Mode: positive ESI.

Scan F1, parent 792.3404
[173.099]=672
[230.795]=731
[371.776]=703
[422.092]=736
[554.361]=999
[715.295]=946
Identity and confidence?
Unassigned. Retention time: 11.0 min. CE 50.

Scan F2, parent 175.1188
[60.055]=324
[70.065]=999 = C4H8N+
[72.081]=75 = C4H10N+
[116.071]=202 = C5H10NO2+ (*CCCC(N)C(=O)O)
[130.097]=89 = C5H12N3O+ (CH3NO lost)
[158.092]=42 = C6H12N3O2+ (NH3 lost)
[175.119]=94 = C6H15N4O2+ (precursor)
Identity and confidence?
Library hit: Arginine; C6H14N4O2; [M+H]+; N=C(N)NCCCC(N)C(=O)O. (Organic acids and derivatives > Carboxylic acids and derivatives). Retention time: 11.0 min. CE 50.

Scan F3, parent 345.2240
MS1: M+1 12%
[55.054]=85
[60.056]=265
[69.070]=92 = C5H9+
[70.065]=999 = C4H8N+
[72.081]=877 = C4H10N+
[75.055]=179
[84.081]=273 = C5H10N+
[86.096]=943 = C5H12N+
[112.087]=148 = C5H10N3+
[115.086]=86 = C5H11N2O+
[116.071]=260 = C5H10NO2+
[129.102]=110 = C6H13N2O+
[130.086]=86 = C6H12NO2+
[130.098]=93 = C5H12N3O+
[143.118]=780 = C7H15N2O+
[147.113]=104 = C6H15N2O2+
[158.092]=207 = C6H12N3O2+
[171.113]=103
[171.149]=107
[175.119]=540 = C6H15N4O2+
[310.187]=82 = C14H24N5O3+ (H2O + NH3 lost)
[345.224]=367 = C14H29N6O4+ (precursor)
Identity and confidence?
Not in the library, but it fragments like isoleucylarginine (CCC(C)C(N)C(=O)NC(CCCN=C(N)N)C(=O)O) offset by +57.0215 = +C2H3NO. So [M+H]+ of C14H28N6O4. The link is tentative. Retention time: 11.0 min. CE 50.

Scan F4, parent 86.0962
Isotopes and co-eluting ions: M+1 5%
[41.038]=260 = C3H5+ (C2H7N lost)
[42.034]=32 = C2H4N+ (C3H8 lost)
[43.054]=202 = C3H7+ (C2H5N lost)
[44.049]=742 = C2H6N+ (C3H6 lost)
[56.049]=37 = C3H6N+ (C2H6 lost)
[57.057]=63
[69.070]=234 = C5H9+ (NH3 lost)
[86.096]=999 = C5H12N+ (precursor)
Identity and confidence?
The ion is C5H12N+. May be an in-source fragment. Estimated probability 1.00. Retention time: 11.0 min. CE 50.

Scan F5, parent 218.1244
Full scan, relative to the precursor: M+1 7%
[60.056]=356
[70.065]=999 = C4H8N+
[72.081]=67 = C4H10N+
[112.087]=71 = C5H10N3+
[113.071]=54 = C5H9N2O+
[114.055]=54
[115.087]=42 = C5H11N2O+
[116.070]=287 = C5H10NO2+
[130.097]=143 = C5H12N3O+ (C2H4N2O2 lost)
[158.092]=99 = C6H12N3O2+ (CH4N2O lost)
[159.077]=70 = C6H11N2O3+ (CH5N3 lost)
[175.119]=585 = C6H15N4O2+ (HNCO lost)
[201.098]=134 = C7H13N4O3+ (NH3 lost)
[218.125]=58 = C7H16N5O3+ (precursor)
Annotation?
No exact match. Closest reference: Valylarginine, CC(C)C(N)C(=O)NC(CCCN=C(N)N)C(=O)O ([M+H]+ 274.1874), shifted by -56.0626 (-C4H8). Likely C7H15N5O3, observed as [M+H]+. The link is tentative. Retention time: 11.0 min. CE 50.

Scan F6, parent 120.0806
[56.049]=112 = C3H6N+ (C5H4 lost)
[74.060]=92
[77.039]=34 = C6H5+ (C2H5N lost)
[91.054]=59 = C7H7+ (CH3N lost)
[93.070]=104 = C7H9+ (HCN lost)
[103.054]=484 = C8H7+ (NH3 lost)
[120.081]=999 = C8H10N+ (precursor)
What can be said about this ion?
The ion is C8H10N+. May be an in-source fragment. Estimated probability 1.00. Retention time: 11.0 min. CE 50.

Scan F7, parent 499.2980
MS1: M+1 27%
[70.065]=999 = C4H8N+
[72.081]=396 = C4H10N+
[84.081]=104 = C5H10N+
[86.060]=104 = C4H8NO+
[127.086]=130 = C6H11N2O+
[140.082]=95 = C6H10N3O+
[143.118]=186 = C7H15N2O+
[255.146]=81 = C11H19N4O3+
[312.165]=254 = C13H22N5O4+
[499.299]=343 = C21H39N8O6+ (precursor)
Best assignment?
C21H39N8O6+; most likely C21H38N8O6 as [M+H]+. No structure assigned. Class: Polypeptides. Estimated probability 0.98. Retention time: 11.0 min. CE 50.

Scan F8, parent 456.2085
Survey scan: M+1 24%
[68.029]=55
[68.049]=63 = C4H6N+
[70.065]=999 = C4H8N+
[86.060]=483 = C4H8NO+
[88.885]=50
[92.987]=52
[127.087]=156 = C6H11N2O+
[127.157]=52
[143.081]=204 = C6H11N2O2+
[171.077]=217 = C7H11N2O3+
[189.087]=436 = C7H13N2O4+
[286.140]=199 = C12H20N3O5+
What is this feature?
C19H30N5O8+; most likely C19H29N5O8 as [M+H]+. No structure assigned. Estimated probability 0.99. Retention time: 11.0 min. CE 50.

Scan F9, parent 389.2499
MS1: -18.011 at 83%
[56.049]=56 = C3H6N+
[60.056]=114
[70.065]=999 = C4H8N+
[74.060]=270 = C3H8NO+
[84.044]=97 = C4H6NO+
[84.081]=139 = C5H10N+
[86.096]=630 = C5H12N+
[95.060]=49 = C5H7N2+
[101.072]=60 = C4H9N2O+
[112.087]=143 = C5H10N3+
[115.087]=109 = C5H11N2O+
[116.070]=83 = C5H10NO2+
[140.082]=46 = C6H10N3O+
[143.117]=59 = C7H15N2O+
[158.093]=108 = C6H12N3O2+
[175.119]=281 = C6H15N4O2+
[187.145]=221 = C9H19N2O2+
[220.264]=58
[276.166]=259 = C10H22N5O4+
[282.133]=48
[372.224]=72 = C16H30N5O5+ (NH3 lost)
[389.248]=241 = C16H33N6O5+ (precursor)
Annotation?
C16H33N6O5+; most likely C16H32N6O5 as [M+H]+. No structure assigned. Class: Polypeptides. Estimated probability 0.98. Retention time: 11.0 min. CE 50.

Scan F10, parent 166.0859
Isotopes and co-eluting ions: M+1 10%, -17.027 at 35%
[103.054]=150 = C8H7+ (CH5NO2 lost)
[120.081]=999 = C8H10N+ (CH2O2 lost)
What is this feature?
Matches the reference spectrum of Phenylalanine. Formula C9H11NO2, ion [M+H]+, structure NC(Cc1ccccc1)C(=O)O. (Organic acids and derivatives > Carboxylic acids and derivatives). Retention time: 11.0 min. CE 50.

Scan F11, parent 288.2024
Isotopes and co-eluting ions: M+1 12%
[60.056]=374
[70.065]=999 = C4H8N+
[71.068]=443
[86.096]=726 = C5H12N+
[87.100]=437
[110.071]=144 = C5H8N3+
[117.074]=157
[118.076]=122
[130.098]=117 = C5H12N3O+
[175.119]=317 = C6H15N4O2+
[176.122]=387
[177.124]=468 = C7H17N2O3+
[255.171]=136
[273.183]=168
Identity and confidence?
C12H26N5O3+; most likely C12H25N5O3 as [M+H]+. No structure assigned. Class: Carboxylic acids and derivatives. Estimated probability 0.98. Retention time: 11.0 min. CE 50.

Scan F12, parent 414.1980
[70.065]=999 = C4H8N+
[84.044]=87 = C4H6NO+
[84.081]=153 = C5H10N+
[86.060]=193 = C4H8NO+
[129.102]=79 = C6H13N2O+
[189.086]=150 = C7H13N2O4+
[286.140]=127 = C12H20N3O5+
[308.245]=74
[350.068]=79
Annotation?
C17H28N5O7+; most likely C17H27N5O7 as [M+H]+. No structure assigned. Estimated probability 0.93. Retention time: 11.0 min. CE 50.

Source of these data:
Organism: Escherichia coli
Mass spectrometer: Thermo Orbitrap Exploris 240
Dose: 4x MIC
Strain: clinical isolate
Material: culture supernatant
Time: 2 h
Run details: timepoint: 2h; treatment: 4MIC CZA - 0MIC TGC
Dataset: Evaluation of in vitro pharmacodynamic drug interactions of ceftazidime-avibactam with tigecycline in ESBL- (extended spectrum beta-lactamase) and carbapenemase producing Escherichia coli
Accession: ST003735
